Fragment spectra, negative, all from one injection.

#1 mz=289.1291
mz[69.0345]=25, mz[71.0501]=36, mz[85.0295]=198 (C4H5O2-), mz[85.0658]=166 (C5H9O-), mz[115.0764]=71 (C6H11O2-),
mz[118.9808]=33, mz[127.1131]=33, mz[183.1026]=86 (C10H15O3-), mz[201.1131]=999 (C10H17O4- (C3H4O3 lost)), mz[202.1164]=58,
mz[289.1306]=60 (C13H21O7- (precursor))
ID: Composition C13H21O7-; not identified further. Collision energy 27.5.

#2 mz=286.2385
mz[59.0137]=10 (C2H3O2-), mz[61.9882]=10, mz[68.9957]=5, mz[70.0297]=9 (C3H4NO-), mz[74.0611]=18 (C3H8NO-),
mz[117.0708]=9 (C9H9-), mz[118.0509]=8 (C4H8NO3-), mz[240.2333]=26 (C15H30NO- (CH2O2 lost)), mz[242.2122]=14 (C14H28NO2- (C2H4O lost)), mz[268.2274]=12,
mz[286.2384]=999 (C16H32NO3- (precursor))
ID: Composition C16H32NO3-; not identified further. Collision energy 27.5.

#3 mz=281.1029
mz[55.0187]=61 (C3H3O-), mz[57.0345]=79 (C3H5O-), mz[59.0137]=210 (C2H3O2-), mz[71.0138]=999 (C3H3O2-), mz[72.9930]=33,
mz[73.0294]=198 (C3H5O2-), mz[83.0138]=92 (C4H3O2-), mz[85.0295]=598 (C4H5O2-), mz[87.0087]=22, mz[89.0244]=82 (C3H5O3-),
mz[95.0138]=159 (C5H3O2-), mz[99.0088]=82 (C4H3O3-), mz[101.0244]=173 (C4H5O3-), mz[113.0244]=755 (C5H5O3-), mz[119.0502]=603 (C8H7O-),
mz[120.0535]=23, mz[137.0608]=50 (C8H9O2-), mz[161.0454]=65 (C6H9O5-), mz[281.1030]=218 (C14H17O6- (precursor))
ID: Likely formula C14H18O6 ([M-H]-, ion C14H17O6-). Collision energy 27.5.
Chance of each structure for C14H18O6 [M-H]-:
  0.08 OCC1OC2OCC(c3ccccc3)OC2C(O)C1O
  0.04 OC1OC2COCC(c3ccccc3)OC2C(O)C1O
  0.04 OCC1OC(c2ccccc2)OC(C2COCO2)C1O
  0.84 none of these

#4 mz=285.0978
mz[57.0345]=25, mz[58.0058]=38, mz[59.0138]=999 (C2H3O2-), mz[71.0138]=482 (C3H3O2-), mz[72.9931]=46 (C2HO3-),
mz[85.0295]=67 (C4H5O2-), mz[87.0088]=33, mz[89.0244]=785 (C3H5O3-), mz[95.0139]=35, mz[101.0244]=209 (C4H5O3-),
mz[113.0245]=207 (C5H5O3-), mz[119.0349]=260 (C4H7O4-), mz[120.9963]=51, mz[123.0450]=36, mz[125.0243]=20,
mz[131.0349]=25, mz[143.0350]=57 (C6H7O4-), mz[149.0454]=25, mz[161.0453]=63 (C6H9O5-), mz[165.0556]=24,
mz[179.0350]=53 (C9H7O4-), mz[179.0559]=178 (C6H11O6-), mz[194.0586]=31, mz[209.0809]=61, mz[225.1599]=35,
mz[270.0893]=25, mz[285.0977]=149 (C13H17O7- (precursor))
ID: Likely formula C13H18O7 ([M-H]-, ion C13H17O7-). Class: Organooxygen compounds. Collision energy 27.5.
Chance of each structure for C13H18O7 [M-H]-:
  0.19 2-hydroxybenzyl beta-d-glucopyranoside, OCC1OC(OCc2ccccc2O)C(O)C(O)C1O
  0.03 OCC1OC(OCc2ccc(O)cc2)C(O)C(O)C1O
  0.78 none of these

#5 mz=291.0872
mz[85.0294]=25, mz[117.0347]=24, mz[119.0502]=999 (C8H7O-), mz[120.0535]=49, mz[145.0294]=71 (C9H5O2-),
mz[163.0400]=996 (C9H7O3-), mz[164.0434]=42, mz[291.0869]=142 (C15H15O6- (precursor))
ID: Likely formula C15H16O6 ([M-H]-, ion C15H15O6-). Collision energy 27.5.
Chance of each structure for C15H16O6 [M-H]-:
  0.06 O=C(C=Cc1ccc(O)cc1)OC1C(O)C=CC(O)C1O (in silico)
  0.04 O=C(C=Cc1ccc(O)cc1)OC1C=CC(O)C(O)C1O (in silico)
  0.90 none of these

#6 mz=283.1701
mz[107.0502]=999 (C7H7O-), mz[108.0537]=32, mz[163.1127]=955 (C11H15O-), mz[164.1160]=52, mz[283.1701]=917 (C19H23O2- (precursor))
ID: Likely formula C19H24O2 ([M-H]-, ion C19H23O2-). Class: Benzene and substituted derivatives. Collision energy 27.5.
Chance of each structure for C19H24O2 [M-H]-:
  0.39 Cc1ccc(O)c(Cc2cc(C)cc(C(C)(C)C)c2O)c1
  0.03 3-butyl-2-[(2-hydroxy-5-methylphenyl)methyl]-4-methylphenol, CCCCc1c(C)ccc(O)c1Cc1cc(C)ccc1O
  0.58 none of these

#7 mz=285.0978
mz[57.0345]=25, mz[58.0058]=38, mz[59.0138]=999 (C2H3O2-), mz[71.0138]=482 (C3H3O2-), mz[72.9931]=46 (C2HO3-),
mz[85.0295]=67 (C4H5O2-), mz[87.0088]=33, mz[89.0244]=785 (C3H5O3-), mz[95.0139]=35, mz[101.0244]=209 (C4H5O3-),
mz[113.0245]=207 (C5H5O3-), mz[119.0349]=260 (C4H7O4-), mz[120.9963]=51, mz[123.0450]=36, mz[125.0243]=20,
mz[131.0349]=25, mz[143.0350]=57 (C6H7O4-), mz[149.0454]=25, mz[161.0453]=63 (C6H9O5-), mz[165.0556]=24,
mz[179.0350]=53 (C9H7O4-), mz[179.0559]=178 (C6H11O6-), mz[194.0586]=31, mz[209.0809]=61, mz[225.1599]=35,
mz[270.0893]=25, mz[285.0977]=149 (C13H17O7- (precursor))
ID: Likely formula C13H18O7 ([M-H]-, ion C13H17O7-). Class: Organooxygen compounds. Collision energy 27.5.
Chance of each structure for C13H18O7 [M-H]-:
  0.19 2-hydroxybenzyl beta-d-glucopyranoside, OCC1OC(OCc2ccccc2O)C(O)C(O)C1O
  0.03 OCC1OC(OCc2ccc(O)cc2)C(O)C(O)C1O
  0.78 none of these

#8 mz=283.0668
mz[59.0138]=464 (C2H3O2-), mz[71.0138]=165 (C3H3O2-), mz[72.9931]=35, mz[75.0086]=783 (C2H3O3-), mz[85.0294]=43 (C4H5O2-),
mz[89.0245]=210 (C3H5O3-), mz[95.0138]=30, mz[101.0243]=151 (C4H5O3-), mz[103.0037]=999 (C3H3O4-), mz[113.0243]=82 (C5H5O3-),
mz[119.0348]=58 (C4H7O4-), mz[121.0507]=74 (C4H9O4-), mz[161.0457]=83 (C6H9O5-), mz[179.0553]=50, mz[223.0823]=55
ID: Likely formula C9H16O10 ([M-H]-, ion C9H15O10-). Collision energy 27.5.

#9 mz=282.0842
mz[107.0363]=43 (C4H3N4-), mz[108.0203]=103 (C4H2N3O-), mz[126.0308]=35 (C4H4N3O2-), mz[133.0155]=287, mz[150.0420]=999 (C5H4N5O- from *n1cnc2c(O)nc(=N)[nH]c21),
mz[151.0468]=20, mz[282.0841]=332 (C10H12N5O5- (precursor))
ID: C10H13N5O5, seen as [M-H]-. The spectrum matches Guanosine, N=c1nc(O)c2ncn(C3OC(CO)C(O)C3O)c2[nH]1 (MSI level 2). Collision energy 27.5.

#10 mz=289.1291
mz[69.0345]=25, mz[71.0501]=36, mz[85.0295]=198 (C4H5O2-), mz[85.0658]=166 (C5H9O-), mz[115.0764]=71 (C6H11O2-),
mz[118.9808]=33, mz[127.1131]=33, mz[183.1026]=86 (C10H15O3-), mz[201.1131]=999 (C10H17O4- (C3H4O3 lost)), mz[202.1164]=58,
mz[289.1306]=60 (C13H21O7- (precursor))
ID: Composition C13H21O7-; not identified further. Collision energy 27.5.

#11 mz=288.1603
mz[59.0136]=22 (C2H3O2-), mz[61.9881]=16, mz[81.0345]=15 (C5H5O-), mz[93.0343]=15 (C6H5O-), mz[99.9259]=13,
mz[108.0452]=34 (C6H6NO-), mz[109.0292]=51 (C6H5O2-), mz[134.0247]=327 (C7H4NO2-), mz[135.0331]=76 (C7H5NO2-•), mz[136.0403]=370 (C7H6NO2-),
mz[137.0240]=17 (C7H5O3-), mz[148.0403]=11, mz[149.0476]=12, mz[176.0350]=29 (C9H6NO3-), mz[288.1602]=999 (C17H22NO3- (precursor))
ID: Likely formula C17H23NO3 ([M-H]-, ion C17H22NO3-). Collision energy 27.5.

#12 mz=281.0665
mz[59.0138]=95 (C2H3O2-), mz[71.0138]=114 (C3H3O2-), mz[72.9929]=31, mz[73.0294]=56 (C3H5O2-), mz[75.0087]=220 (C2H3O3-),
mz[82.0298]=54, mz[85.0296]=54 (C4H5O2-), mz[87.0087]=74 (C3H3O3-), mz[89.0245]=45 (C3H5O3-), mz[98.0248]=22,
mz[100.0403]=29, mz[101.0243]=22, mz[113.0244]=45 (C5H5O3-), mz[117.0193]=117 (C4H5O4-), mz[119.0502]=630 (C8H7O-),
mz[120.0536]=24, mz[133.0290]=29, mz[135.0299]=731 (C4H7O5-), mz[145.0292]=20, mz[149.0603]=29,
mz[161.0243]=82 (C9H5O3-), mz[163.0400]=999 (C9H7O3-), mz[164.0432]=45, mz[177.0554]=35, mz[179.0349]=57 (C9H7O4-),
mz[221.0461]=42 (C11H9O5- (C2H4O2 lost)), mz[281.0667]=42 (C13H13O7- (precursor))
ID: Likely formula C13H14O7 ([M-H]-, ion C13H13O7-). Collision energy 27.5.
Chance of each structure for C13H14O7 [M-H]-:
  0.06 O=C(C=Cc1ccc(O)cc1)OC(C(=O)O)C(O)CO (in silico)
  0.05 O=C(C=Cc1ccc(O)cc1)OC(CO)C(O)C(=O)O (in silico)
  0.04 O=C(C=Cc1ccc(O)cc1)OCC(O)C(O)C(=O)O (in silico)
  0.85 none of these

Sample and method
Study organism: Forsythia viridissima
Instrument: Q Exactive
Title: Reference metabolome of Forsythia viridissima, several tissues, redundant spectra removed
